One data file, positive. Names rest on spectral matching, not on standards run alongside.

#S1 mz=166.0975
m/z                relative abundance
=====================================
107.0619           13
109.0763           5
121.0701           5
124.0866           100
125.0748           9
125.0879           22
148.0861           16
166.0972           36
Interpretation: C8H12N3O+; most likely C8H11N3O as [M+H]+. No structure assigned. RT 750 s.
Peaks:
- 109.0763: C6H9N2+ loss of C2H3NO
- 124.0866: C6H10N3+ loss of C2H2O
- 148.0861: C8H10N3+ loss of H2O
- 166.0972: C8H12N3O+ (precursor)
Ranked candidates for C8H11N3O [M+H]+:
- N-(4,6-dimethylpyrimidin-2-yl)acetamide, CC(=O)Nc1nc(C)cc(C)n1: 5%
- N-(2,5-dimethylpyrimidin-4-yl)acetamide, CC(=O)Nc1nc(C)ncc1C (in silico): 5%
- not listed: 90%

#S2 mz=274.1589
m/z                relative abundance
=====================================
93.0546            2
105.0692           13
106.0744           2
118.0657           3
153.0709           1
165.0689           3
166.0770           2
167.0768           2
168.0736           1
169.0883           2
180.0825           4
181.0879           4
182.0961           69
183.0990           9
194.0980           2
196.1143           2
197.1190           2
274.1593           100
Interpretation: C20H20N+; most likely C20H19N as [M+H]+. No structure assigned. RT 413 s.
Peaks:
- 105.0692: C8H9+
- 118.0657: C8H8N+
- 165.0689: C13H9+
- 182.0961: C13H12N+ loss of C7H8
- 274.1593: C20H20N+ (precursor)

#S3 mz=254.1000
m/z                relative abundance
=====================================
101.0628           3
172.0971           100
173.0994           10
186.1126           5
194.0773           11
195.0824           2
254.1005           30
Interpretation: C10H17NNaO5+; most likely C10H17NO5 as [M+Na]+. No structure assigned. RT 732 s.
Peaks:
- 172.0971: C8H14NO3+ loss of C2H3NaO2
- 186.1126: C9H16NO3+ loss of CHNaO2
- 254.1005: C10H17NNaO5+ (precursor)
Ranked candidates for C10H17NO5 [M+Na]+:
- 2-[acetyl(2-acetyloxyethyl)amino]ethyl acetate, CC(=O)OCCN(CCOC(C)=O)C(C)=O: 42%
- (2-acetamido-3-acetyloxybutyl) acetate, CC(=O)NC(COC(C)=O)C(C)OC(C)=O: 4%
- CC(=O)OCC(COC(C)=O)N(C)C(C)=O (in silico): 3%
- not listed: 51%

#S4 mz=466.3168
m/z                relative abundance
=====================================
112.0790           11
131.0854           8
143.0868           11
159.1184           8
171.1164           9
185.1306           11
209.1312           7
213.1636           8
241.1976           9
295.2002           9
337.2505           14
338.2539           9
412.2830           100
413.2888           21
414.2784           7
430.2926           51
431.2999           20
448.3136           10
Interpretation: Formula C26H43NO6, ion [M+H]+. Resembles glycocholic acid (CC(CCC(O)=NCC(=O)O)C1CCC2C3C(O)CC4CC(O)CCC4(C)C3CC(O)C12C) but not peak for peak; possibly an isomer. RT 178 s.
Peaks:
- 171.1164: C13H15+
- 209.1312: C16H17+
- 213.1636: C16H21+
- 337.2505: C24H33O+
- 338.2539: C16H36NO6+
- 412.2830: C26H38NO3+ loss of 3 H2O
- 430.2926: C26H40NO4+ loss of 2 H2O
- 431.2999: C26H41NO4+•

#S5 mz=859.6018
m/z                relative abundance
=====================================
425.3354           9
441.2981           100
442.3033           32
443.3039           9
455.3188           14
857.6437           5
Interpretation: The ion is C52H84NaO8+. Likely class: Benzene and substituted derivatives. RT 651 s.

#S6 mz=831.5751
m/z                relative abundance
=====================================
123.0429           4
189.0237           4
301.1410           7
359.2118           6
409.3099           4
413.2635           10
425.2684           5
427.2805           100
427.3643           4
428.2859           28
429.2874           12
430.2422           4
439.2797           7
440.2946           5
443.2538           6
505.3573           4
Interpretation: The ion is C50H80NaO8+. RT 601 s.
Peaks:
- 301.1410: C16H22NaO4+
- 413.2635: C24H38NaO4+
- 427.2805: C25H40NaO4+
- 439.2797: C26H40NaO4+
- 443.2538: C28H36NaO3+

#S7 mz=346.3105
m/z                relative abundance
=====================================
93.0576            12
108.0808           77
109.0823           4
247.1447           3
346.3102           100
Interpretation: The ion is C23H40NO+. Likely class: Benzene and substituted derivatives. RT 575 s.
Peaks:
- 93.0576: C6H7N+•
- 108.0808: C7H10N+
- 346.3102: C23H40NO+ (precursor)
Ranked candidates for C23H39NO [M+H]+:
- N-(4-methylphenyl)hexadecanamide, CCCCCCCCCCCCCCCC(=O)Nc1ccc(C)cc1: 16%
- N-(3-methylphenyl)hexadecanamide, CCCCCCCCCCCCCCCC(=O)Nc1cccc(C)c1: 6%
- N-(2-methylphenyl)hexadecanamide, CCCCCCCCCCCCCCCC(=O)Nc1ccccc1C: 3%
- not listed: 75%

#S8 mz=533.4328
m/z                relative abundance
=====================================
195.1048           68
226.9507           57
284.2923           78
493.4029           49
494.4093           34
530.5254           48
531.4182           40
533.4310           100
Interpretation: No confident match or formula. RT 719 s.

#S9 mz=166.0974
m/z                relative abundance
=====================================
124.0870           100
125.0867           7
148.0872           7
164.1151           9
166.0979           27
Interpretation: C8H12N3O+; most likely C8H11N3O as [M+H]+. No structure assigned. RT 689 s.
Peaks:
- 124.0870: C6H10N3+ loss of C2H2O
- 148.0872: C8H10N3+ loss of H2O
- 166.0979: C8H12N3O+ (precursor)
Ranked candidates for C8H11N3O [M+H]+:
- N-(4,6-dimethylpyrimidin-2-yl)acetamide, CC(=O)Nc1nc(C)cc(C)n1: 5%
- N-(2,5-dimethylpyrimidin-4-yl)acetamide, CC(=O)Nc1nc(C)ncc1C (in silico): 5%
- not listed: 90%

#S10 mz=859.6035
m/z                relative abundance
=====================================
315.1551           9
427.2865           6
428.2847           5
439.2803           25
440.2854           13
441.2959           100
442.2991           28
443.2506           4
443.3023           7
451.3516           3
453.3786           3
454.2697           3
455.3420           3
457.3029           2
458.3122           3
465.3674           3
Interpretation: The ion is C52H84NaO8+. RT 613 s.
Peaks:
- 315.1551: C17H24NaO4+
- 427.2865: C27H39O4+
- 439.2803: C26H40NaO4+
- 441.2959: C26H42NaO4+

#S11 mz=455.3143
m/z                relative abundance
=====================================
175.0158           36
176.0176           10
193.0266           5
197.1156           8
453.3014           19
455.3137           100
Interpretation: C27H44NaO4+; most likely C27H44O4 as [M+Na]+. No structure assigned. Another ion of the same compound would help confirm this. RT 633 s.
Peaks:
- 197.1156: C9H18NaO3+
- 455.3137: C27H44NaO4+ (precursor)

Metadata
Sample origin: Cyanobacteria
Instrument: maXis
Study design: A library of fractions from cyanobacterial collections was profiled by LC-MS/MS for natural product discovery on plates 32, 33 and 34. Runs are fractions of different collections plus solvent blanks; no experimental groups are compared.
Data set: Cyanobacteria Plate 32 33 34
